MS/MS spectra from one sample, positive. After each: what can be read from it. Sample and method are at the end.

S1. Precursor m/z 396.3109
strong (>30%): 72.082 [C4H10N+] 74.061 [C3H8NO+] 118.087 [C5H12NO2+] 120.066 [C4H10NO3+]
medium (5-30%): 81.071 [C6H9+] 95.086 [C7H11+] 102.056 [C4H8NO2+] 350.306 [C22H40NO2+ (loss of CH2O2)] 378.260 396.316 [C23H42NO4+ precursor]
Annotation?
The ion is C23H42NO4+. Class: Carboxylic acids and derivatives. (p = 1.00). RT 21.7 min.

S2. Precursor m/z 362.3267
strong (>30%): 362.327 [C20H44NO4+ precursor]
medium (5-30%): 58.066 [C3H8N+] 74.061 [C3H8NO+] 86.061 [C4H8NO+] 88.076 [C4H10NO+] 90.977 132.102 [C6H14NO2+] 270.280 [C17H36NO+ (loss of C3H8O3)] 271.282 314.306 [C19H40NO2+ (loss of CH4O2)]
Annotation?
The ion is C20H44NO4+. (p = 0.97). RT 21.9 min.

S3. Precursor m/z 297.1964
strong (>30%): 148.076 [C9H10NO+] 176.107 [C11H14NO+] 253.134 [C16H17N2O+ (loss of C3H8)] 297.197 [C19H25N2O+ precursor]
medium (5-30%): 254.137 268.158 [C17H20N2O+•] 269.163
weak (<5%): 120.045 [C7H6NO+] 149.079 177.111
What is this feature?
C19H25N2O+; most likely C19H24N2O as [M+H]+. No structure assigned. Class: Benzene and substituted derivatives. (p = 1.00). RT 22.0 min.
Structure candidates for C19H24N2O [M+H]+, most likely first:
[4-(diethylamino)phenyl]-[4-(ethylamino)phenyl]methanone, CCNc1ccc(C(=O)c2ccc(N(CC)CC)cc2)cc1, p=0.30
other, p=0.70

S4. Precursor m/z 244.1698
strong (>30%): 188.107 [C12H14NO+ (loss of C4H8)] 244.170 [C16H22NO+ precursor]
medium (5-30%): 62.061 [C2H8NO+] 189.111
weak (<5%): 227.083
Best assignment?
The ion is C16H22NO+. (p = 1.00). RT 21.9 min.
Structure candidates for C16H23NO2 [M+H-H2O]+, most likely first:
Bufuralol, CCc1cccc2cc(C(O)CNC(C)(C)C)oc12, p=0.30
other, p=0.70

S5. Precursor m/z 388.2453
strong (>30%): 388.247 [C21H35NNaO4+ precursor]
medium (5-30%): 89.060 107.050 [C7H7O+] 133.086 347.163 371.228
weak (<5%): 69.070 [C5H9+] 120.966 296.232 317.208
Best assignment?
The ion is C21H35NNaO4+. Class: Carboxylic acids and derivatives. This ion alone may not settle the call. (p = 0.90). RT 22.2 min.

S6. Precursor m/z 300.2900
strong (>30%): 300.290 [C18H38NO2+ precursor]
medium (5-30%): 57.071 [C4H9+] 58.066 [C3H8N+] 71.086 [C5H11+] 104.071 [C4H10NO2+]
weak (<5%): 59.069 85.102 [C6H13+] 89.060 102.055 240.233 [C15H30NO+ (loss of C3H8O)]
Which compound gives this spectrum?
The ion is C18H38NO2+. (p = 1.00). RT 22.1 min.
Structure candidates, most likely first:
laurcetium, CCCCCCCCCCCC[N+](C)(C)CC(=O)OCC as [M]+, p=0.06
carboxymethyl-dimethyl-tetradecylazanium, CCCCCCCCCCCCCC[N+](C)(C)CC(=O)O as [M+H]+, p=0.04
other, p=0.90

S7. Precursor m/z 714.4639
strong (>30%): 199.170 [C12H23O2+]
medium (5-30%): 87.045 [C4H7O2+] 89.060 [C4H9O2+] 200.173 697.439 [C34H65O14+ (loss of NH3)] 714.467 [C34H68NO14+ precursor]
weak (<5%): 99.045 [C5H7O2+] 111.045 133.087 [C6H13O3+] 698.442
What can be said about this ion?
C34H68NO14+; most likely C34H64O14 as [M+NH4]+. No structure assigned. (p = 0.93). RT 22.2 min.

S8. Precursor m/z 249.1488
strong (>30%): 81.071 [C6H9+] 179.071 [C10H11O3+ (loss of C5H10)] 231.139 [C15H19O2+ (loss of H2O)] 249.149 [C15H21O3+ precursor]
medium (5-30%): 93.070 [C7H9+] 95.086 [C7H11+] 121.102 [C9H13+] 172.087 214.097 232.142
Annotation?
The ion is C15H21O3+. (p = 1.00). RT 21.6 min.

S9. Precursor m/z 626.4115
strong (>30%): 199.170 [C12H23O2+]
medium (5-30%): 89.060 [C4H9O2+] 200.173 609.386 [C30H57O12+ (loss of NH3)] 626.412 [C30H60NO12+ precursor]
weak (<5%): 71.086 [C5H11+] 87.045 [C4H7O2+] 99.045 [C5H7O2+] 111.044 610.393
Best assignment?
C30H60NO12+; most likely C30H56O12 as [M+NH4]+. No structure assigned. (p = 0.97). RT 22.2 min.

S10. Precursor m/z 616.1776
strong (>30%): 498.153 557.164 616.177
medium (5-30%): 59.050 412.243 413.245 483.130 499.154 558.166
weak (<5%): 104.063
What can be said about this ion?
No annotation. RT 22.0 min.

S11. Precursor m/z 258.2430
strong (>30%): 58.066 [C3H8N+] 76.076 [C3H10NO+] 242.113
medium (5-30%): 57.071 [C4H9+] 91.055 [C7H7+] 105.070 [C8H9+] 125.042 136.034 240.232 [C15H30NO+ (loss of H2O)] 258.242 [C15H32NO2+ precursor]
What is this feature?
C15H32NO2+; most likely C15H31NO2 as [M+H]+. No structure assigned. (p = 0.99). RT 22.2 min.
Structure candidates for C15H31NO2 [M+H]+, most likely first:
Lauric isopropanolamide, CCCCCCCCCCCC(=O)NCC(C)O, p=0.10
other, p=0.90

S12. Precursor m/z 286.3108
strong (>30%): 230.248 [C14H32NO+ (loss of C4H8)] 286.311 [C18H40NO+ precursor]
medium (5-30%): 62.061 [C2H8NO+] 67.055 [C5H7+] 81.071 [C6H9+] 141.055 149.133 163.149 212.237 [C14H30N+ (loss of C4H10O)] 231.251
What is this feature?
The ion is C18H40NO+. (p = 0.99). RT 21.8 min.

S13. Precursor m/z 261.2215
strong (>30%): 93.071 [C7H9+] 261.222 [C18H29O+ precursor]
medium (5-30%): 67.055 [C5H7+] 79.055 [C6H7+] 81.071 [C6H9+] 90.977 95.086 [C7H11+] 107.086 [C8H11+] 121.102 [C9H13+] 135.117 [C10H15+]
Identity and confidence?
The ion is C18H29O+. (p = 1.00). RT 21.7 min.

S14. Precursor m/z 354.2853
strong (>30%): 103.076 [C5H11O2+]
medium (5-30%): 59.050 [C3H7O+] 87.045 [C4H7O2+] 104.079 175.133 [C9H19O3+] 354.286 [C17H40NO6+ precursor]
weak (<5%): 101.097 [C6H13O+] 119.071 121.086 [C5H13O3+] 163.133
Best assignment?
C17H40NO6+; most likely C17H36O6 as [M+NH4]+. No structure assigned. Class: Organooxygen compounds. (p = 0.95). RT 22.0 min.
Structure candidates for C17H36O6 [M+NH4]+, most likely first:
CCCCOCCOCCOCOCCOCCOCCCC, p=0.42
other, p=0.58

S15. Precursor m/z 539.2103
strong (>30%): 281.100 [C12H18NaO6+] 539.211 [C24H36NaO12+ precursor]
medium (5-30%): 195.063 [C8H12NaO4+] 367.137 [C16H24NaO8+] 453.173
weak (<5%): 89.060 [C4H9O2+] 281.069 282.103 327.201 368.140
What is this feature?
The ion is C24H36NaO12+. (p = 1.00). RT 22.0 min.

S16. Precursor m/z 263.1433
strong (>30%): 91.055 [C7H7+] 117.071 [C9H9+] 129.070 [C10H9+] 131.086 [C10H11+] 263.142 [C19H19O+ precursor]
medium (5-30%): 81.071 [C6H9+] 105.034 [C7H5O+] 105.070 [C8H9+] 107.086 [C8H11+] 167.086 [C13H11+ (loss of C6H8O)]
Which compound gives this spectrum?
The ion is C19H19O+. (p = 1.00). RT 22.1 min.

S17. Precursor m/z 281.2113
strong (>30%): 263.201 [C17H27O2+ (loss of H2O)] 281.211 [C17H29O3+ precursor]
medium (5-30%): 67.055 [C5H7+] 69.071 [C5H9+] 81.071 [C6H9+] 85.065 [C5H9O+] 93.071 [C7H9+] 95.086 [C7H11+] 107.086 [C8H11+] 123.081 [C8H11O+]
Which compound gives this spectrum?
Level 3: related to FA 18:3;O, with -CH2 (-14.0157 Da). Likely C17H28O3, observed as [M+H]+. Probably one CH2 fewer (demethylated form or lower homolog); the site is not known. The scaffold is a hypothesis. RT 21.6 min.

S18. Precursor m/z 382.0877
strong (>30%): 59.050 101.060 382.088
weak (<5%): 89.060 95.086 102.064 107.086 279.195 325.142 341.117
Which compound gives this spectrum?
Not annotated. RT 22.2 min.

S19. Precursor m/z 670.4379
strong (>30%): 199.170 [C12H23O2+]
medium (5-30%): 89.061 [C4H9O2+] 200.173 653.413 [C32H61O13+ (loss of NH3)] 670.439 [C32H64NO13+ precursor]
weak (<5%): 69.034 71.086 [C5H11+] 87.045 99.045 [C5H7O2+] 654.415
Identity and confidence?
C32H64NO13+; most likely C32H60O13 as [M+NH4]+. No structure assigned. Class: Furofurans. (p = 0.97). RT 22.2 min.
Structure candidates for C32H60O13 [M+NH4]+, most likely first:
CCCCCCCCCC(=O)OCCOCCOCCOCCOCCOCCOCCOCCOC(=O)CCCCC(=O)O, p=0.08
CCCCCCCCCC(=O)OCCOCCOCCOCCOCCOCCOCCOCCOC1COC2C(O)COC12 (in silico), p=0.05
other, p=0.87

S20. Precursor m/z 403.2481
strong (>30%): 107.050 [C7H7O+] 385.238 [C24H33O4+ (loss of H2O)]
medium (5-30%): 108.053 367.227 386.242
weak (<5%): 81.070 133.065 173.096 357.244 387.204
Best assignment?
The ion is C24H35O5+. (p = 0.99). RT 21.9 min.

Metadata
Source: Cyrtopodium glutiniferum
MS platform: Q Exactive Plus
Study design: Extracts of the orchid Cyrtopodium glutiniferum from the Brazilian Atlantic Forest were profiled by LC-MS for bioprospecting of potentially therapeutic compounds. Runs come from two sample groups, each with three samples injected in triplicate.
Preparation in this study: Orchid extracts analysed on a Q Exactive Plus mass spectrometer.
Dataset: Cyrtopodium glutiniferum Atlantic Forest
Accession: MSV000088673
